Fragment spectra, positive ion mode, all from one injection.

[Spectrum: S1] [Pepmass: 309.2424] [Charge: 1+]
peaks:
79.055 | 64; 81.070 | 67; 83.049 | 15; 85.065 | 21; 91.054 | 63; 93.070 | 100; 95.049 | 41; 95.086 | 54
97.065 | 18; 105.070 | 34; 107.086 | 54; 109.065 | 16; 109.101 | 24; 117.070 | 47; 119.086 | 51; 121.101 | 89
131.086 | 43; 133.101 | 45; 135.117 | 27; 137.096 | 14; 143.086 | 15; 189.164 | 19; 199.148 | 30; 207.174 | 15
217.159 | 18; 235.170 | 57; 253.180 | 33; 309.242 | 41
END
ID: Level 3: related to the [M+H]+ ion of Dihydrotestosterone, CC12CCC3C(CCC4CC(=O)CCC43C)C1CCC2O, with +H2O (+18.0106 Da). That gives C19H33O3+. Treat the relationship as a lead only. tR 12.1 min.
Fragment ions: 79.055: C6H7+; 81.070: C6H9+; 83.049: C5H7O+; 85.065: C5H9O+; 91.054: C7H7+; 93.070: C7H9+; 95.049: C6H7O+; 95.086: C7H11+; 97.065: C6H9O+; 105.070: C8H9+; 107.086: C8H11+; 109.065: C7H9O+; 109.101: C8H13+; 117.070: C9H9+; 119.086: C9H11+; 121.101: C9H13+; 131.086: C10H11+; 133.101: C10H13+; 135.117: C10H15+; 137.096: C9H13O+; 143.086: C11H11+; 309.242: C19H33O3+ (precursor)

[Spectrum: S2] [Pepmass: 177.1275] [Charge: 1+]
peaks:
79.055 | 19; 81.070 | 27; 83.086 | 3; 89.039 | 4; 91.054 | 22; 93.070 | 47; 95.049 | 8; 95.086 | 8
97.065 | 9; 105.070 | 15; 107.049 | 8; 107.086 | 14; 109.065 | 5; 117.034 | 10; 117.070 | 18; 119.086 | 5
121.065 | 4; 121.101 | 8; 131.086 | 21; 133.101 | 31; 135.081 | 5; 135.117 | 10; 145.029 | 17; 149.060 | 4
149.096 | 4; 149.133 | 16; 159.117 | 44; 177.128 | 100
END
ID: Composition C12H17O+; not identified further. tR 12.2 min.
Fragment ions: 79.055: C6H7+; 81.070: C6H9+; 83.086: C6H11+; 89.039: C7H5+; 91.054: C7H7+; 93.070: C7H9+; 95.049: C6H7O+; 95.086: C7H11+; 97.065: C6H9O+; 105.070: C8H9+; 107.049: C7H7O+; 107.086: C8H11+; 109.065: C7H9O+; 117.070: C9H9+; 119.086: C9H11+; 121.065: C8H9O+; 121.101: C9H13+; 131.086: C10H11+; 133.101: C10H13+; 135.081: C9H11O+; 135.117: C10H15+; 149.096: C10H13O+; 149.133: C11H17+; 159.117: C12H15+; 177.128: C12H17O+ (precursor)

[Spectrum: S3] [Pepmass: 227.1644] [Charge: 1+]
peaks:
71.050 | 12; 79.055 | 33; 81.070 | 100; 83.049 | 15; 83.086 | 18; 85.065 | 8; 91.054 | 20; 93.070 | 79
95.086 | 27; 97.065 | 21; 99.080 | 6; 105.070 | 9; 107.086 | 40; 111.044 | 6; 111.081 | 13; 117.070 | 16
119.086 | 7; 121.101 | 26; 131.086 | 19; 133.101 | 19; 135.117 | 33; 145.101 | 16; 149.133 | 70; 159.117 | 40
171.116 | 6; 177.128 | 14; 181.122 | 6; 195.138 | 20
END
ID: Composition C13H23O3+; not identified further. tR 12.2 min.
Fragment ions: 71.050: C4H7O+; 79.055: C6H7+; 81.070: C6H9+; 83.049: C5H7O+; 83.086: C6H11+; 85.065: C5H9O+; 91.054: C7H7+; 93.070: C7H9+; 95.086: C7H11+; 97.065: C6H9O+; 99.080: C6H11O+; 105.070: C8H9+; 107.086: C8H11+; 111.044: C6H7O2+; 111.081: C7H11O+; 117.070: C9H9+; 119.086: C9H11+; 121.101: C9H13+; 131.086: C10H11+; 133.101: C10H13+; 135.117: C10H15+; 145.101: C11H13+; 149.133: C11H17+; 159.117: C12H15+; 177.128: C12H17O+; 181.122: C11H17O2+; 195.138: C12H19O2+

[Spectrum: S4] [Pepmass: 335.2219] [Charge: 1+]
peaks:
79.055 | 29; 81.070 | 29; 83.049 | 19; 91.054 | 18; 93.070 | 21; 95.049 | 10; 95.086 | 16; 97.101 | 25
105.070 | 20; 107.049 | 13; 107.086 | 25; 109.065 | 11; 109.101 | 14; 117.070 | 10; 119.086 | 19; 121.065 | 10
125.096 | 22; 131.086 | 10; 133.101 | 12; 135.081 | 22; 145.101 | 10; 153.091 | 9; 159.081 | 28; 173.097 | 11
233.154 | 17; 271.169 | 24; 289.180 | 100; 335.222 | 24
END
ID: Composition C20H31O4+; not identified further. tR 12.2 min.
Fragment ions: 79.055: C6H7+; 81.070: C6H9+; 83.049: C5H7O+; 91.054: C7H7+; 93.070: C7H9+; 95.049: C6H7O+; 95.086: C7H11+; 97.101: C7H13+; 105.070: C8H9+; 107.049: C7H7O+; 107.086: C8H11+; 109.065: C7H9O+; 109.101: C8H13+; 117.070: C9H9+; 119.086: C9H11+; 121.065: C8H9O+; 125.096: C8H13O+; 131.086: C10H11+; 133.101: C10H13+; 135.081: C9H11O+; 145.101: C11H13+; 153.091: C9H13O2+; 159.081: C11H11O+; 173.097: C12H13O+; 233.154: C15H21O2+; 271.169: C18H23O2+; 289.180: C18H25O3+; 335.222: C20H31O4+ (precursor)

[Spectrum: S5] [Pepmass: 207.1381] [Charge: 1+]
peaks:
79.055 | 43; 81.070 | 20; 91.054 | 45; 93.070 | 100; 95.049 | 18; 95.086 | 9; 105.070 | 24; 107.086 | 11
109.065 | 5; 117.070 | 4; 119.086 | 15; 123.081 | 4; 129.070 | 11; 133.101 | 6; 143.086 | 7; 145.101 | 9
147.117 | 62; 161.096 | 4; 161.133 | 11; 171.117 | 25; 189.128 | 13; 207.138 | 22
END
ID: Composition C13H19O2+; not identified further. tR 12.1 min.
Fragment ions: 79.055: C6H7+; 81.070: C6H9+; 91.054: C7H7+; 93.070: C7H9+; 95.049: C6H7O+; 95.086: C7H11+; 105.070: C8H9+; 107.086: C8H11+; 109.065: C7H9O+; 117.070: C9H9+; 119.086: C9H11+; 123.081: C8H11O+; 129.070: C10H9+; 133.101: C10H13+; 143.086: C11H11+; 145.101: C11H13+; 147.117: C11H15+; 161.096: C11H13O+; 161.133: C12H17+; 171.117: C13H15+; 189.128: C13H17O+; 207.138: C13H19O2+ (precursor)

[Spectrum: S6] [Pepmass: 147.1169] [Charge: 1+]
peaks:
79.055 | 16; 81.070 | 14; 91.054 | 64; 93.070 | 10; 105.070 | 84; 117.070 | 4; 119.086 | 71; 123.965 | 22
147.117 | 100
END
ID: Composition C11H15+; not identified further. Co-elutes with S5, which gives this ion as a fragment: possibly formed in the source. tR 12.2 min.
Fragment ions: 79.055: C6H7+; 81.070: C6H9+; 91.054: C7H7+; 93.070: C7H9+; 105.070: C8H9+; 117.070: C9H9+; 119.086: C9H11+; 147.117: C11H15+ (precursor)

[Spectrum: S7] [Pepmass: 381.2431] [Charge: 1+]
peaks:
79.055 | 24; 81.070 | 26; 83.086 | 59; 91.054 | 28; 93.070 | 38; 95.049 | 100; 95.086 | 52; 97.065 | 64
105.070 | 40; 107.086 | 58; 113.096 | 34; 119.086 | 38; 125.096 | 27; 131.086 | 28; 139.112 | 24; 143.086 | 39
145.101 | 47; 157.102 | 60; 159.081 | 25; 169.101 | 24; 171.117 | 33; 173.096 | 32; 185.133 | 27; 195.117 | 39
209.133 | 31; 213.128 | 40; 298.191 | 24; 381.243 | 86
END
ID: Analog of Drospirenone (CC12CCC(=O)C=C1C1CC1C1C2CCC2(C)C1C1CC1C21CCC(=O)O1); mass difference +14.0157, +CH2. So [M+H]+ of C25H32O3. The formula is firmer than the structure. tR 12.2 min.
Fragment ions: 79.055: C6H7+; 81.070: C6H9+; 83.086: C6H11+; 91.054: C7H7+; 93.070: C7H9+; 95.049: C6H7O+; 95.086: C7H11+; 97.065: C6H9O+; 105.070: C8H9+; 107.086: C8H11+; 119.086: C9H11+; 131.086: C10H11+; 143.086: C11H11+; 145.101: C11H13+; 157.102: C12H13+; 159.081: C11H11O+; 169.101: C13H13+; 171.117: C13H15+; 173.096: C12H13O+; 185.133: C14H17+; 195.117: C15H15+; 209.133: C16H17+; 381.243: C25H33O3+ (precursor)

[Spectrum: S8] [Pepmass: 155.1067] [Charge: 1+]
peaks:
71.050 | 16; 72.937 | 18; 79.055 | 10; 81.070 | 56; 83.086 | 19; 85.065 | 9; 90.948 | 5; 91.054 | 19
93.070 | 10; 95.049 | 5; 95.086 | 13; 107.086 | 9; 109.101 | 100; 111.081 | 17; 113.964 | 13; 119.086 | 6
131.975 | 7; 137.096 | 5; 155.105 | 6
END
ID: Composition C9H15O2+; not identified further. tR 12.1 min.
Fragment ions: 71.050: C4H7O+; 79.055: C6H7+; 81.070: C6H9+; 83.086: C6H11+; 85.065: C5H9O+; 91.054: C7H7+; 93.070: C7H9+; 95.049: C6H7O+; 95.086: C7H11+; 107.086: C8H11+; 109.101: C8H13+; 111.081: C7H11O+; 119.086: C9H11+; 137.096: C9H13O+; 155.105: C9H15O2+ (precursor)

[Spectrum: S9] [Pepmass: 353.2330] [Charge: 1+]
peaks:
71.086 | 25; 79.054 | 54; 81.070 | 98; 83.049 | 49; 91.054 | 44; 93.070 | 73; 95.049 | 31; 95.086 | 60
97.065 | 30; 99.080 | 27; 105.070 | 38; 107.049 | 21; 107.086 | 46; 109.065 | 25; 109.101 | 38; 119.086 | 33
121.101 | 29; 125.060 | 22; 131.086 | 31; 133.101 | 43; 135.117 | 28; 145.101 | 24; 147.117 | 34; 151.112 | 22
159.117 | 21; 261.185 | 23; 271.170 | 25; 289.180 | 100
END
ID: Tentative composition C20H33O5+. tR 12.1 min.
Fragment ions: 71.086: C5H11+; 79.054: C6H7+; 81.070: C6H9+; 83.049: C5H7O+; 91.054: C7H7+; 93.070: C7H9+; 95.049: C6H7O+; 95.086: C7H11+; 97.065: C6H9O+; 99.080: C6H11O+; 105.070: C8H9+; 107.049: C7H7O+; 107.086: C8H11+; 109.065: C7H9O+; 109.101: C8H13+; 119.086: C9H11+; 121.101: C9H13+; 125.060: C7H9O2+; 131.086: C10H11+; 133.101: C10H13+; 135.117: C10H15+; 145.101: C11H13+; 147.117: C11H15+; 151.112: C10H15O+; 159.117: C12H15+; 261.185: C17H25O2+; 271.170: C18H23O2+; 289.180: C18H25O3+

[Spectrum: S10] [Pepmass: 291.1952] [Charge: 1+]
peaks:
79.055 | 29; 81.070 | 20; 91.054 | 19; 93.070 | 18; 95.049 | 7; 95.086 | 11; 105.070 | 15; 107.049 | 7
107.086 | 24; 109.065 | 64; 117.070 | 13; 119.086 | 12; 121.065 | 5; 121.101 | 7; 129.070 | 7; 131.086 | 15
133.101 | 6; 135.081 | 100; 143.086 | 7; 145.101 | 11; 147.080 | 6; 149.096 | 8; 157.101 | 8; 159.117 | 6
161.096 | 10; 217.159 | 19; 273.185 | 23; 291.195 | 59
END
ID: Composition C18H27O3+; not identified further. tR 12.2 min.
Fragment ions: 79.055: C6H7+; 81.070: C6H9+; 91.054: C7H7+; 93.070: C7H9+; 95.049: C6H7O+; 95.086: C7H11+; 105.070: C8H9+; 107.049: C7H7O+; 107.086: C8H11+; 109.065: C7H9O+; 117.070: C9H9+; 119.086: C9H11+; 121.065: C8H9O+; 121.101: C9H13+; 129.070: C10H9+; 131.086: C10H11+; 133.101: C10H13+; 135.081: C9H11O+; 143.086: C11H11+; 145.101: C11H13+; 147.080: C10H11O+; 149.096: C10H13O+; 157.101: C12H13+; 159.117: C12H15+; 161.096: C11H13O+; 217.159: C15H21O+; 273.185: C18H25O2+; 291.195: C18H27O3+ (precursor)

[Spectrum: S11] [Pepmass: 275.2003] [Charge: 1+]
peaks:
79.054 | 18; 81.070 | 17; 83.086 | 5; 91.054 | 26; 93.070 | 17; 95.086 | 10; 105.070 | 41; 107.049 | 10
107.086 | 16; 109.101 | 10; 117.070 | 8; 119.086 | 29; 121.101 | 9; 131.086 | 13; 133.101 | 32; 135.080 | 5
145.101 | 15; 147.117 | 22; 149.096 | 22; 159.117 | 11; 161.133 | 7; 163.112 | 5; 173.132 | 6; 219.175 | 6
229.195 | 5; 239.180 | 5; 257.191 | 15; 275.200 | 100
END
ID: Composition C18H27O2+; not identified further. Class: Fatty Acyls. tR 12.1 min.
Fragment ions: 79.054: C6H7+; 81.070: C6H9+; 83.086: C6H11+; 91.054: C7H7+; 93.070: C7H9+; 95.086: C7H11+; 105.070: C8H9+; 107.049: C7H7O+; 107.086: C8H11+; 109.101: C8H13+; 117.070: C9H9+; 119.086: C9H11+; 121.101: C9H13+; 131.086: C10H11+; 133.101: C10H13+; 135.080: C9H11O+; 145.101: C11H13+; 147.117: C11H15+; 149.096: C10H13O+; 159.117: C12H15+; 161.133: C12H17+; 163.112: C11H15O+; 173.132: C13H17+; 219.175: C15H23O+; 229.195: C17H25+; 239.180: C18H23+; 257.191: C18H25O+; 275.200: C18H27O2+ (precursor)

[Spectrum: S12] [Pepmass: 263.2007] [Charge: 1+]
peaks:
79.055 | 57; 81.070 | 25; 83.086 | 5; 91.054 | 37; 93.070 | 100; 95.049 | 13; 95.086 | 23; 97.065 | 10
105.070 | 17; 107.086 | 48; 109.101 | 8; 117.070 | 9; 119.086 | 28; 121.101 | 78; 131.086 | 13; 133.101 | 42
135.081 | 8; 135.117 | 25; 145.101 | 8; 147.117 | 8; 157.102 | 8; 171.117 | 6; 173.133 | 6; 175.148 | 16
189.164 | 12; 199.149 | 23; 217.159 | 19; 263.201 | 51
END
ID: Composition C17H27O2+; not identified further. tR 12.1 min.
Fragment ions: 79.055: C6H7+; 81.070: C6H9+; 83.086: C6H11+; 91.054: C7H7+; 93.070: C7H9+; 95.049: C6H7O+; 95.086: C7H11+; 97.065: C6H9O+; 105.070: C8H9+; 107.086: C8H11+; 109.101: C8H13+; 117.070: C9H9+; 119.086: C9H11+; 121.101: C9H13+; 131.086: C10H11+; 133.101: C10H13+; 135.081: C9H11O+; 135.117: C10H15+; 145.101: C11H13+; 147.117: C11H15+; 173.133: C13H17+; 175.148: C13H19+; 189.164: C14H21+; 199.149: C15H19+; 217.159: C15H21O+; 263.201: C17H27O2+ (precursor)

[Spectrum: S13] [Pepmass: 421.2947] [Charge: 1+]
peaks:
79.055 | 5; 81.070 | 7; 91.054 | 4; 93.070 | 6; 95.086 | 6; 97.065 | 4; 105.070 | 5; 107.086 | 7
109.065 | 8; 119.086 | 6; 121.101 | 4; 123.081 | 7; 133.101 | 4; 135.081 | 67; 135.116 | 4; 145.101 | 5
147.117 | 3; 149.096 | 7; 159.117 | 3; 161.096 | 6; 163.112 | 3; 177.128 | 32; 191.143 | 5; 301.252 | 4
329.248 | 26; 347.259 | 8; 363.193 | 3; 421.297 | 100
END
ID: Composition C25H41O5+; not identified further. tR 12.1 min.
Fragment ions: 79.055: C6H7+; 81.070: C6H9+; 91.054: C7H7+; 93.070: C7H9+; 95.086: C7H11+; 97.065: C6H9O+; 105.070: C8H9+; 107.086: C8H11+; 109.065: C7H9O+; 119.086: C9H11+; 121.101: C9H13+; 123.081: C8H11O+; 133.101: C10H13+; 135.081: C9H11O+; 135.116: C10H15+; 145.101: C11H13+; 147.117: C11H15+; 149.096: C10H13O+; 159.117: C12H15+; 161.096: C11H13O+; 163.112: C11H15O+; 177.128: C12H17O+; 191.143: C13H19O+; 301.252: C21H33O+; 329.248: C22H33O2+; 347.259: C22H35O3+; 421.297: C25H41O5+ (precursor)

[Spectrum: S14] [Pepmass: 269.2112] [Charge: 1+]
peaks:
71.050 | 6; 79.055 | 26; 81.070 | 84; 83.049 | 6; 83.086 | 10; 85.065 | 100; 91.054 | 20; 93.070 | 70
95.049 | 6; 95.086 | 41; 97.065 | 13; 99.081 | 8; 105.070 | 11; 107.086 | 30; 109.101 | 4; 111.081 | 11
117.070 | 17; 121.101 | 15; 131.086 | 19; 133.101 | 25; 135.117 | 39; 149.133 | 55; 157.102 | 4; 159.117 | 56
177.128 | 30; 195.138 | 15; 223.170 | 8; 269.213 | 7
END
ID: Tentative composition C16H29O3+. tR 12.2 min.
Fragment ions: 71.050: C4H7O+; 79.055: C6H7+; 81.070: C6H9+; 83.049: C5H7O+; 83.086: C6H11+; 85.065: C5H9O+; 91.054: C7H7+; 93.070: C7H9+; 95.049: C6H7O+; 95.086: C7H11+; 97.065: C6H9O+; 99.081: C6H11O+; 105.070: C8H9+; 107.086: C8H11+; 109.101: C8H13+; 111.081: C7H11O+; 117.070: C9H9+; 121.101: C9H13+; 131.086: C10H11+; 133.101: C10H13+; 135.117: C10H15+; 149.133: C11H17+; 195.138: C12H19O2+; 223.170: C14H23O2+; 269.213: C16H29O3+ (precursor)

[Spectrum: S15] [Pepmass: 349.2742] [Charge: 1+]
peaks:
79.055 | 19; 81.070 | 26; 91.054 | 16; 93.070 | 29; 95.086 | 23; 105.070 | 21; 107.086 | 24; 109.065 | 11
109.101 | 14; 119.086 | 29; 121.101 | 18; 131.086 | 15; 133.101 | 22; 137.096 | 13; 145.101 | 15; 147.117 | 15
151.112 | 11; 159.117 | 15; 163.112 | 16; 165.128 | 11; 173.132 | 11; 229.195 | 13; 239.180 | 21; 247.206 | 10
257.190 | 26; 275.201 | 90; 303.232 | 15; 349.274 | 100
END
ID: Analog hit: FA 18:2;O3 | [M+H-2H2O]+ | delta +56.0626 | +C4H8. That gives C22H37O3+. Suggests C4H8 more (longer chain). The formula is firmer than the structure. tR 12.2 min.
Fragment ions: 79.055: C6H7+; 81.070: C6H9+; 91.054: C7H7+; 93.070: C7H9+; 95.086: C7H11+; 105.070: C8H9+; 107.086: C8H11+; 109.065: C7H9O+; 109.101: C8H13+; 119.086: C9H11+; 121.101: C9H13+; 131.086: C10H11+; 133.101: C10H13+; 137.096: C9H13O+; 145.101: C11H13+; 147.117: C11H15+; 151.112: C10H15O+; 159.117: C12H15+; 163.112: C11H15O+; 165.128: C11H17O+; 173.132: C13H17+; 229.195: C17H25+; 247.206: C17H27O+; 275.201: C18H27O2+; 349.274: C22H37O3+ (precursor)

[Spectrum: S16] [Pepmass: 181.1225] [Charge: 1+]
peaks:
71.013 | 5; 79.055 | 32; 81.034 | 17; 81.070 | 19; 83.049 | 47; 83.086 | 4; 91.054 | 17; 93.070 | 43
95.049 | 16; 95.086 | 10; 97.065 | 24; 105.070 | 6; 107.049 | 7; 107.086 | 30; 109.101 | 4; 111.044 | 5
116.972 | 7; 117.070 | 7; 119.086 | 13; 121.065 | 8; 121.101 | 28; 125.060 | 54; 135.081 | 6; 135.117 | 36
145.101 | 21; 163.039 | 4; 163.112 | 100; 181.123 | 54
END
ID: Composition C11H17O2+; not identified further. tR 12.1 min.
Fragment ions: 71.013: C3H3O2+; 79.055: C6H7+; 81.034: C5H5O+; 81.070: C6H9+; 83.049: C5H7O+; 83.086: C6H11+; 91.054: C7H7+; 93.070: C7H9+; 95.049: C6H7O+; 95.086: C7H11+; 97.065: C6H9O+; 105.070: C8H9+; 107.049: C7H7O+; 107.086: C8H11+; 109.101: C8H13+; 111.044: C6H7O2+; 117.070: C9H9+; 119.086: C9H11+; 121.065: C8H9O+; 121.101: C9H13+; 125.060: C7H9O2+; 135.081: C9H11O+; 135.117: C10H15+; 145.101: C11H13+; 163.112: C11H15O+; 181.123: C11H17O2+ (precursor)

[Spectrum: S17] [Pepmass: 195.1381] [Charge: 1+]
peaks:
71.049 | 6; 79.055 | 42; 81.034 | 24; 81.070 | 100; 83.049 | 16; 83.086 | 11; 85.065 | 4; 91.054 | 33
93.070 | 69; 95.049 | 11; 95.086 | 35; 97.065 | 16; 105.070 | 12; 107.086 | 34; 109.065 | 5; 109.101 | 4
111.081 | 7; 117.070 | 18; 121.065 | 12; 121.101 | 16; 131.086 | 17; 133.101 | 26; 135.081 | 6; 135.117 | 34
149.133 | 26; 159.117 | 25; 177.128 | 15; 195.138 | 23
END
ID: Composition C12H19O2+; not identified further. tR 12.2 min.
Fragment ions: 71.049: C4H7O+; 79.055: C6H7+; 81.034: C5H5O+; 81.070: C6H9+; 83.049: C5H7O+; 83.086: C6H11+; 85.065: C5H9O+; 91.054: C7H7+; 93.070: C7H9+; 95.049: C6H7O+; 95.086: C7H11+; 97.065: C6H9O+; 105.070: C8H9+; 107.086: C8H11+; 109.065: C7H9O+; 109.101: C8H13+; 111.081: C7H11O+; 117.070: C9H9+; 121.065: C8H9O+; 121.101: C9H13+; 131.086: C10H11+; 133.101: C10H13+; 135.081: C9H11O+; 135.117: C10H15+; 149.133: C11H17+; 159.117: C12H15+; 177.128: C12H17O+; 195.138: C12H19O2+ (precursor)

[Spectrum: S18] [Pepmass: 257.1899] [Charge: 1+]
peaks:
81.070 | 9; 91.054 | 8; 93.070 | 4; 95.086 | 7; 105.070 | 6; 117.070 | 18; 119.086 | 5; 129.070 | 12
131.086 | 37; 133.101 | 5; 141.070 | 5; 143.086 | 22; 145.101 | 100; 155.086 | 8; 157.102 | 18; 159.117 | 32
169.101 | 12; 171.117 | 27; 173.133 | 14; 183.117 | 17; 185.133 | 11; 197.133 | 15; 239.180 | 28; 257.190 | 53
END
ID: Composition C18H25O+; not identified further. tR 12.1 min.
Fragment ions: 81.070: C6H9+; 91.054: C7H7+; 93.070: C7H9+; 95.086: C7H11+; 105.070: C8H9+; 117.070: C9H9+; 119.086: C9H11+; 129.070: C10H9+; 131.086: C10H11+; 133.101: C10H13+; 141.070: C11H9+; 143.086: C11H11+; 145.101: C11H13+; 155.086: C12H11+; 157.102: C12H13+; 159.117: C12H15+; 169.101: C13H13+; 171.117: C13H15+; 173.133: C13H17+; 183.117: C14H15+; 185.133: C14H17+; 197.133: C15H17+; 239.180: C18H23+; 257.190: C18H25O+ (precursor)

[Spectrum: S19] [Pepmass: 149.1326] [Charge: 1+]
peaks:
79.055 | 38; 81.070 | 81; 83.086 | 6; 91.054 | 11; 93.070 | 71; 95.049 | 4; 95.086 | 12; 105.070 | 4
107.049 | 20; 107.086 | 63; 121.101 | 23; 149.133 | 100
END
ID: Composition C11H17+; not identified further. tR 12.1 min.
Fragment ions: 79.055: C6H7+; 81.070: C6H9+; 83.086: C6H11+; 91.054: C7H7+; 93.070: C7H9+; 95.086: C7H11+; 105.070: C8H9+; 107.086: C8H11+; 121.101: C9H13+; 149.133: C11H17+ (precursor)

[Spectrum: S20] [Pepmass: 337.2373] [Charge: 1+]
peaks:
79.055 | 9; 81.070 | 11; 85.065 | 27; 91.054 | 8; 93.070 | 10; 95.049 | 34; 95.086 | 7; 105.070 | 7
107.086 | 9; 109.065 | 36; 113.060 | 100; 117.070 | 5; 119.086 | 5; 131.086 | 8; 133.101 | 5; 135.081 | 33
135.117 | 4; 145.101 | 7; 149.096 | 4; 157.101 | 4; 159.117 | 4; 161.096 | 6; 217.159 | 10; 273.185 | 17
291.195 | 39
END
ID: Composition C20H33O4+; not identified further. tR 12.2 min.
Fragment ions: 79.055: C6H7+; 81.070: C6H9+; 85.065: C5H9O+; 91.054: C7H7+; 93.070: C7H9+; 95.049: C6H7O+; 95.086: C7H11+; 105.070: C8H9+; 107.086: C8H11+; 109.065: C7H9O+; 113.060: C6H9O2+; 117.070: C9H9+; 119.086: C9H11+; 131.086: C10H11+; 133.101: C10H13+; 135.081: C9H11O+; 135.117: C10H15+; 145.101: C11H13+; 149.096: C10H13O+; 157.101: C12H13+; 159.117: C12H15+; 161.096: C11H13O+; 217.159: C15H21O+; 273.185: C18H25O2+; 291.195: C18H27O3+

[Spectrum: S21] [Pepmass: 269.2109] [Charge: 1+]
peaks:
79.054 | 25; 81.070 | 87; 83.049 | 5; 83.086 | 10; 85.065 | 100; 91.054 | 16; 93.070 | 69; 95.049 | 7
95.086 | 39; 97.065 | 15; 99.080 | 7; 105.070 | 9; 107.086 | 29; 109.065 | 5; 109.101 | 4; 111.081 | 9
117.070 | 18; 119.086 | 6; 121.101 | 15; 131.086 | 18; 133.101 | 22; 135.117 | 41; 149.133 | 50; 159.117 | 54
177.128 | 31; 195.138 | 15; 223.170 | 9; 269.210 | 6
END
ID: Tentative composition C16H29O3+. tR 12.1 min.
Fragment ions: 79.054: C6H7+; 81.070: C6H9+; 83.049: C5H7O+; 83.086: C6H11+; 85.065: C5H9O+; 91.054: C7H7+; 93.070: C7H9+; 95.049: C6H7O+; 95.086: C7H11+; 97.065: C6H9O+; 99.080: C6H11O+; 105.070: C8H9+; 107.086: C8H11+; 109.065: C7H9O+; 109.101: C8H13+; 111.081: C7H11O+; 117.070: C9H9+; 119.086: C9H11+; 121.101: C9H13+; 131.086: C10H11+; 133.101: C10H13+; 135.117: C10H15+; 149.133: C11H17+; 195.138: C12H19O2+; 223.170: C14H23O2+; 269.210: C16H29O3+ (precursor)

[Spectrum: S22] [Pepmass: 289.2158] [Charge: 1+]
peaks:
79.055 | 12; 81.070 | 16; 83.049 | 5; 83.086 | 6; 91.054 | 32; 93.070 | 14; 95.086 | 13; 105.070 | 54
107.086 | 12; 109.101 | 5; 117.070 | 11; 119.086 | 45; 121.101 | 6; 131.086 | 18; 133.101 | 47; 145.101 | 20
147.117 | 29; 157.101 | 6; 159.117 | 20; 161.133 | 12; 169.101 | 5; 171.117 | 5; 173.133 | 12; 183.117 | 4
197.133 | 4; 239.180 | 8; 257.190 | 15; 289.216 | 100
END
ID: Composition C19H29O2+; not identified further. tR 12.1 min.
Fragment ions: 79.055: C6H7+; 81.070: C6H9+; 83.049: C5H7O+; 83.086: C6H11+; 91.054: C7H7+; 93.070: C7H9+; 95.086: C7H11+; 105.070: C8H9+; 107.086: C8H11+; 109.101: C8H13+; 117.070: C9H9+; 119.086: C9H11+; 121.101: C9H13+; 131.086: C10H11+; 133.101: C10H13+; 145.101: C11H13+; 147.117: C11H15+; 157.101: C12H13+; 159.117: C12H15+; 161.133: C12H17+; 171.117: C13H15+; 173.133: C13H17+; 239.180: C18H23+; 257.190: C18H25O+; 289.216: C19H29O2+ (precursor)

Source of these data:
Source given for the study: Solanum lycopersicum
Mass spectrometer: Q Exactive
Material: soil
Extract: methanol-water (1:1)
Method: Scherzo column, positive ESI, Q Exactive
Title: Tomato Endophyte Positive Mode
Keywords: Tomato, Endophyte
